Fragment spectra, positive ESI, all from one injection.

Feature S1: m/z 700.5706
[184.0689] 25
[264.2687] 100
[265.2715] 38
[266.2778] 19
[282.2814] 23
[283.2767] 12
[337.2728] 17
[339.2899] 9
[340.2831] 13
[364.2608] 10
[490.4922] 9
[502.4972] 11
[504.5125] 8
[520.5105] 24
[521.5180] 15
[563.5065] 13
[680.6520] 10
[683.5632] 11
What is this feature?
Level 3: HexCer 18:1;O2/16:0 | C40H77NO8 | [M+H]+. Retention time: 674 s.
Annotated peaks: 520.5105 C34H66NO2+ (C6H12O6 lost); 504.5125 C34H66NO+ (C6H12O7 lost); 502.4972 C34H64NO+ (C6H14O7 lost); 340.2831 C20H38NO3+; 339.2899 C21H39O3+; 337.2728 C21H37O3+; 264.2687 C18H34N+

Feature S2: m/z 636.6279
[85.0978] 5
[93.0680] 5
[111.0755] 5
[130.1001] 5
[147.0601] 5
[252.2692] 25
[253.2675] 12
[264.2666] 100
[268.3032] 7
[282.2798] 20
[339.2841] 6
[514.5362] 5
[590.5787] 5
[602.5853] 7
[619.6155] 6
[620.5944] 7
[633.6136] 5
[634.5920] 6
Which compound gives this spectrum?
Cer 18:1;O2/23:0, C41H81NO3, [M+H]+; ceramide by its class-specific fragments. Double-bond positions are not determined. Retention time: 747 s.
Annotated peaks: 620.5944 C40H78NO3+ (CH4 lost); 602.5853 C40H76NO2+ (CH6O lost); 282.2798 C18H36NO+; 264.2666 C18H34N+; 252.2692 C17H34N+

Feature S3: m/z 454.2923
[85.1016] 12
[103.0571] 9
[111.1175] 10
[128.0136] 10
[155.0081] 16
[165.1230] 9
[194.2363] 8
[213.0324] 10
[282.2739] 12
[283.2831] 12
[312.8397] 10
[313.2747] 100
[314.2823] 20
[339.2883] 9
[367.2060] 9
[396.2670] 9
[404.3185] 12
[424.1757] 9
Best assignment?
lysophosphatidylethanolamine; LPE 16:0; C21H44NO7P; [M+H]+. Retention time: 403 s.
Annotated peaks: 313.2747 C19H37O3+ (C2H8NO4P lost); 111.1175 C8H15+; 85.1016 C6H13+

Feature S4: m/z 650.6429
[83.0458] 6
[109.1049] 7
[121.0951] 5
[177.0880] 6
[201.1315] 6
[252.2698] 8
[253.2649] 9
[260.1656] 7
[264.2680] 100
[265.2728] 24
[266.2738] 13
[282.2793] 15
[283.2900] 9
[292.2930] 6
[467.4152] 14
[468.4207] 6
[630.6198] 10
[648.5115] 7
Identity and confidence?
Level 3: Cer 18:1;O2/24:0 | C42H83NO3 | [M+H]+. Retention time: 578 s.
Annotated peaks: 282.2793 C18H36NO+; 264.2680 C18H34N+; 252.2698 C17H34N+

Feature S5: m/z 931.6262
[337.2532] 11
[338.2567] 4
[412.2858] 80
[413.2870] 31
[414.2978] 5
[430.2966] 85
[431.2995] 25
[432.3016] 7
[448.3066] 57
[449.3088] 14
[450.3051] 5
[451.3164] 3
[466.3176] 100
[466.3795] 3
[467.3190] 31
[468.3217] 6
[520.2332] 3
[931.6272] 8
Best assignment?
The ion is C52H87N2O12+. Retention time: 305 s.
Annotated peaks: 931.6272 C52H87N2O12+ precursor; 466.3176 C26H44NO6+; 450.3051 C22H44NO8+; 448.3066 C26H42NO5+; 430.2966 C26H40NO4+; 414.2978 C26H40NO3+; 412.2858 C26H38NO3+; 337.2532 C24H33O+

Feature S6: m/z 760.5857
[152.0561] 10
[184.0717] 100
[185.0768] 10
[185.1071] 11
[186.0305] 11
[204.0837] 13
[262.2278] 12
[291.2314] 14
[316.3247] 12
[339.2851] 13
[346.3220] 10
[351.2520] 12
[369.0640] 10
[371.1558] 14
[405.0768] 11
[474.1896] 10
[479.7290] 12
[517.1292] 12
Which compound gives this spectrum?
Fragments are those of a phosphatidylcholine. Mass fits PC 34:1, C42H82NO8P, as [M+H]+. Sum composition; the individual chains are not resolved. Retention time: 402 s.
Annotated peaks: 351.2520 C21H35O4+; 291.2314 C19H31O2+; 186.0305 C7H9NO3P+; 152.0561 C4H10NO5+

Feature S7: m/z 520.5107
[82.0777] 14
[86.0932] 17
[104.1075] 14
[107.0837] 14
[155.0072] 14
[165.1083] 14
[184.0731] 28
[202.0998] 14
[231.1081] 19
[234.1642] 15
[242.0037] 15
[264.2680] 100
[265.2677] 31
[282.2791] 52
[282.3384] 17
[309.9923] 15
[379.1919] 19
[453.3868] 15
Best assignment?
Level 3: Cer 18:1;O2/16:0 | C34H67NO3 | [M+H-H2O]+. Retention time: 489 s.
Annotated peaks: 282.2791 C18H36NO+; 264.2680 C18H34N+

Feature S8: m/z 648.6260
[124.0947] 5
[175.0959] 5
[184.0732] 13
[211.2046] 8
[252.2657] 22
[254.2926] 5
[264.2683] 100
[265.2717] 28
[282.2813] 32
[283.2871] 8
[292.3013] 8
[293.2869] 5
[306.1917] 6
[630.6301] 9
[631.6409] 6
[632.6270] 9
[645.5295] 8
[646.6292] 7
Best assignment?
Cer 18:1;O2/24:1, C42H81NO3, [M+H]+; ceramide by its class-specific fragments. Retention time: 590 s.
Annotated peaks: 292.3013 C20H38N+; 264.2683 C18H34N+; 211.2046 C14H27O+

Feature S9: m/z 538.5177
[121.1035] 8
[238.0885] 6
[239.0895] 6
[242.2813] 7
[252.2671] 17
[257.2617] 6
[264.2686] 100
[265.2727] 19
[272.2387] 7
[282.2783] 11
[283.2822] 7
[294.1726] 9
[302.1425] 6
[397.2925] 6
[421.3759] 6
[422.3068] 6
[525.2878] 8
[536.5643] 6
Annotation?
Level 3: Cer 18:1;O2/16:0 | C34H67NO3 | [M+H]+. Double-bond positions are not determined. Retention time: 410 s.
Annotated peaks: 282.2783 C18H36NO+; 272.2387 C19H30N+; 264.2686 C18H34N+; 252.2671 C17H34N+

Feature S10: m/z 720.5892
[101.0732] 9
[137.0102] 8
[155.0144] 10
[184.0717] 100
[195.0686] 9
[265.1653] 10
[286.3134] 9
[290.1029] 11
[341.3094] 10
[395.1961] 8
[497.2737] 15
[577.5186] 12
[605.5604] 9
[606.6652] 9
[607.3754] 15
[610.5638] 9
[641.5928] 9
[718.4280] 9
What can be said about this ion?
Lipid: PC O-32:0 (C40H82NO7P, [M+H]+). Only the total of carbons and double bonds is known. Retention time: 699 s.
Annotated peaks: 605.5604 C36H78O4P+ (C4H5NO3 lost); 577.5186 C37H69O4+ (C3H14NO3P lost)

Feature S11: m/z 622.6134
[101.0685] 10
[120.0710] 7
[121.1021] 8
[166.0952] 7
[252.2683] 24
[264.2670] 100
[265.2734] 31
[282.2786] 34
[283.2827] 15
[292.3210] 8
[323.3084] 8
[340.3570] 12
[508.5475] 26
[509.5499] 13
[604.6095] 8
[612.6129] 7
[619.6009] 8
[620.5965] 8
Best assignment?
Cer 18:1;O2/22:0, C40H79NO3, [M+H]+; ceramide by its class-specific fragments. Retention time: 633 s.
Annotated peaks: 508.5475 C34H70NO+ (C6H10O2 lost); 340.3570 C22H46NO+; 282.2786 C18H36NO+; 264.2670 C18H34N+; 252.2683 C17H34N+; 121.1021 C9H13+

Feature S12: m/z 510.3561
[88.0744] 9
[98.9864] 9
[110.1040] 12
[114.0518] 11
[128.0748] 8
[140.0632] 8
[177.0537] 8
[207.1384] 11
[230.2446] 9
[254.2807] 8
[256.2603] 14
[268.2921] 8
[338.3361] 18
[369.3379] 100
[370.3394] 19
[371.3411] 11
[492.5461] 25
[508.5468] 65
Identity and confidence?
Fragments are those of a lysophosphatidylethanolamine. Mass fits LPE 20:0, C25H52NO7P, as [M+H]+. Retention time: 489 s.
Annotated peaks: 369.3379 C23H45O3+ (C2H8NO4P lost); 207.1384 C13H19O2+; 177.0537 C10H9O3+

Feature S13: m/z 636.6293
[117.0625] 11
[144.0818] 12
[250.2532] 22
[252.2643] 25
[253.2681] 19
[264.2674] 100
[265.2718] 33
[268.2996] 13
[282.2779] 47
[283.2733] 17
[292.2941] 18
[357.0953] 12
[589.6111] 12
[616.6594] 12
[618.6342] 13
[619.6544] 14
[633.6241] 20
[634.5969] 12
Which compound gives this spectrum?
ceramide; Cer 18:1;O2/23:0; C41H81NO3; [M+H]+. Retention time: 769 s.
Annotated peaks: 282.2779 C18H36NO+; 268.2996 C18H38N+; 264.2674 C18H34N+; 250.2532 C17H32N+

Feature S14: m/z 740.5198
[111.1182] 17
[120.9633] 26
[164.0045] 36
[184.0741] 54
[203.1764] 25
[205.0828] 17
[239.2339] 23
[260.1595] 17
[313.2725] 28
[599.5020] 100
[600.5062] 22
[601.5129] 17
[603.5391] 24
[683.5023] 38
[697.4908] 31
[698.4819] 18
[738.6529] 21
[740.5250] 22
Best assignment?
The ion is C39H76NNaO8P+. This ion alone may not settle the call. Retention time: 785 s.
Annotated peaks: 740.5250 C39H76NNaO8P+ precursor; 601.5129 C37H70NaO4+ (C2H6NO4P lost); 599.5020 C37H68NaO4+ (C2H8NO4P lost); 313.2725 C19H37O3+; 205.0828 C10H14NaO3+

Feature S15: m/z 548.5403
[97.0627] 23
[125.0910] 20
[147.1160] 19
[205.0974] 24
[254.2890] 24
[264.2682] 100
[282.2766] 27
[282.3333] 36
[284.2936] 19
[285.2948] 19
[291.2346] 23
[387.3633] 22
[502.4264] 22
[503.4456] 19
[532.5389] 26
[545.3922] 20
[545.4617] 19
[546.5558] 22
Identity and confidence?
Level 3: Cer 18:1;O2/18:0 | C36H71NO3 | [M+H-H2O]+. Retention time: 725 s.
Annotated peaks: 284.2936 C18H38NO+; 264.2682 C18H34N+; 147.1160 C11H15+

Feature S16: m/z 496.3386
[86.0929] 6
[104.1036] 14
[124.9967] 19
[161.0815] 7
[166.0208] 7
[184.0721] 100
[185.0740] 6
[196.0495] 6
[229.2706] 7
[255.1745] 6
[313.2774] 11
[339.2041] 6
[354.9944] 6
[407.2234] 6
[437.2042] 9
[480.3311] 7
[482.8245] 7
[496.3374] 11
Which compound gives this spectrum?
The ion is C24H51NO7P+. Retention time: 397 s.
Annotated peaks: 496.3374 C24H51NO7P+ precursor; 313.2774 C22H35N+•; 255.1745 C18H23O+; 161.0815 C7H13O4+

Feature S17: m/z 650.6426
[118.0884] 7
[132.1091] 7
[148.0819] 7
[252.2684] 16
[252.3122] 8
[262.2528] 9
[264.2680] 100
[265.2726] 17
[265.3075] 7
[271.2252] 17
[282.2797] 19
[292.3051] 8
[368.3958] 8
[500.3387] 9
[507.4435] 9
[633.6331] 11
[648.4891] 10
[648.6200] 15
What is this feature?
ceramide; Cer 18:1;O2/24:0; C42H83NO3; [M+H]+. Retention time: 624 s.
Annotated peaks: 282.2797 C18H36NO+; 271.2252 C16H31O3+; 264.2680 C18H34N+; 262.2528 C18H32N+; 252.2684 C17H34N+

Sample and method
Species named by the depositors: Pseudomonas aeruginosa group
Acquired on: maXis
Study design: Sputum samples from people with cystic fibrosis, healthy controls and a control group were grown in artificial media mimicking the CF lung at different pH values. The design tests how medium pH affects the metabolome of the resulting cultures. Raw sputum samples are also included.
Sample metadata: material: sputum culture in artificial CF medium; health: cystic fibrosis; setting: pH 8
Project: WinCF pH Experiments
Accession: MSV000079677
